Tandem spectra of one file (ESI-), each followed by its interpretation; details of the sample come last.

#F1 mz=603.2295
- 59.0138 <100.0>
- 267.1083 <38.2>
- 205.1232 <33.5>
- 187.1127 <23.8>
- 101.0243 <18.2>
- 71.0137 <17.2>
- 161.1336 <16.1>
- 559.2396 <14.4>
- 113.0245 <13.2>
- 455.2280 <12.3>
Ion formula C27H39O15-; adduct and structure open. CE 27.5.
Peak assignments: m/z 59.0138 C2H3O2-; m/z 71.0137 C3H3O2-; m/z 101.0243 C4H5O3-; m/z 113.0245 C5H5O3-; m/z 161.1336 C12H17-; m/z 187.1127 C13H15O-; m/z 205.1232 C13H17O2-; m/z 267.1083 C10H19O8-; m/z 455.2280 C23H35O9-; m/z 559.2396 C26H39O13-

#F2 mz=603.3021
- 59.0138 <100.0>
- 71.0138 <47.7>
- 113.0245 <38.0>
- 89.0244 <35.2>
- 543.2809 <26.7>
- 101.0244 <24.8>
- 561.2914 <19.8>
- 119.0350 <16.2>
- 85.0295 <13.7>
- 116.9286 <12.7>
Ion formula C29H47O13-; adduct and structure open. CE 27.5.
Peak assignments: m/z 59.0138 C2H3O2-; m/z 71.0138 C3H3O2-; m/z 85.0295 C4H5O2-; m/z 89.0244 C3H5O3-; m/z 101.0244 C4H5O3-; m/z 113.0245 C5H5O3-; m/z 119.0350 C4H7O4-; m/z 543.2809 C27H43O11-; m/z 561.2914 C27H45O12-

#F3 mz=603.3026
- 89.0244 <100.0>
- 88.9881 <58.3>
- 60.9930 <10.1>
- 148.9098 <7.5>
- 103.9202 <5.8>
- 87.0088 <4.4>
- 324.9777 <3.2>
No confident match or formula. CE 27.5.

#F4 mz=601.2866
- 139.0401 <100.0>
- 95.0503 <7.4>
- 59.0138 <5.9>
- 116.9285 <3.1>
Best ion formula, uncertain: C29H45O13-. CE 27.5.
Peak assignments: m/z 59.0138 C2H3O2-; m/z 95.0503 C6H7O-; m/z 139.0401 C7H7O3-

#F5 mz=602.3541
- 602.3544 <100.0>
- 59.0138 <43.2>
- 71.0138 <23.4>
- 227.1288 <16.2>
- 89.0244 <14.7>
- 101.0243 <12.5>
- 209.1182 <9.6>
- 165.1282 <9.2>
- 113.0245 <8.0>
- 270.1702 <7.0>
C30H52NO11-; most likely C30H53NO11 as [M-H]-. No structure assigned. CE 27.5.
Peak assignments: m/z 59.0138 C2H3O2-; m/z 71.0138 C3H3O2-; m/z 89.0244 C3H5O3-; m/z 101.0243 C4H5O3-; m/z 113.0245 C5H5O3-; m/z 165.1282 C11H17O-; m/z 209.1182 C12H17O3-; m/z 227.1288 C12H19O4-; m/z 602.3544 C30H52NO11- (precursor)

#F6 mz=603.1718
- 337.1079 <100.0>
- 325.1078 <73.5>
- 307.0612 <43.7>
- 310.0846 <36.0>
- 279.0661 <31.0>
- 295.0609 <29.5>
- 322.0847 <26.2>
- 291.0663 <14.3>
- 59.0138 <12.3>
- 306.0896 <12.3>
C29H31O14-; most likely C29H32O14 as [M-H]-. No structure assigned. CE 27.5.
Peak assignments: m/z 59.0138 C2H3O2-; m/z 279.0661 C17H11O4-; m/z 291.0663 C18H11O4-; m/z 295.0609 C17H11O5-; m/z 306.0896 C19H14O4-•; m/z 307.0612 C18H11O5-; m/z 310.0846 C18H14O5-•; m/z 322.0847 C19H14O5-•; m/z 325.1078 C19H17O5-; m/z 337.1079 C20H17O5-

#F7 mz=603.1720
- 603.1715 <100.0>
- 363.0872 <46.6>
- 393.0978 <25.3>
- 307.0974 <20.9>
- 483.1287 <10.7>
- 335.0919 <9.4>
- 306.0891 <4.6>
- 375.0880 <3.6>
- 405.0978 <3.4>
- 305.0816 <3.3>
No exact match. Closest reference: 5,7-dihydroxy-2-phenyl-6,8-bis[3,4,5-trihydroxy-6-(hydroxymethyl)oxan-2-yl]chromen-4-one, O=c1cc(-c2ccccc2)oc2c(C3OC(CO)C(O)C(O)C3O)c(O)c(C3OC(CO)C(O)C(O)C3O)c(O)c12 ([M-H]- 577.1563), shifted by +26.0157 (+C2H2). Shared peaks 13, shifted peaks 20. So [M-H]- of C29H32O14. Reads as C2H2 more (two carbons and a double bond). The scaffold is a hypothesis. CE 27.5.
Peak assignments: m/z 305.0816 C19H13O4-; m/z 307.0974 C19H15O4-; m/z 335.0919 C20H15O5-; m/z 363.0872 C21H15O6-; m/z 375.0880 C22H15O6-; m/z 393.0978 C22H17O7-; m/z 405.0978 C23H17O7-; m/z 483.1287 C25H23O10-; m/z 603.1715 C29H31O14- (precursor)

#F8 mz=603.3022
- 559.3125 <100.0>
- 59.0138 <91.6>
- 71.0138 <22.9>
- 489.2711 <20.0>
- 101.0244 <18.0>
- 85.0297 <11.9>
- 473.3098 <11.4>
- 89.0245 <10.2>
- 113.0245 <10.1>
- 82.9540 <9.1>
C29H47O13-; most likely C29H48O13 as [M-H]-. No structure assigned. CE 27.5.
Peak assignments: m/z 59.0138 C2H3O2-; m/z 71.0138 C3H3O2-; m/z 85.0297 C4H5O2-; m/z 89.0245 C3H5O3-; m/z 101.0244 C4H5O3-; m/z 113.0245 C5H5O3-; m/z 489.2711 C24H41O10-; m/z 559.3125 C28H47O11-

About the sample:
Source given for the study: Stemona japonica
Mass spectrometer: Q Exactive
Data set: Reference metabolome of Stemona japonica, several tissues, redundant spectra removed
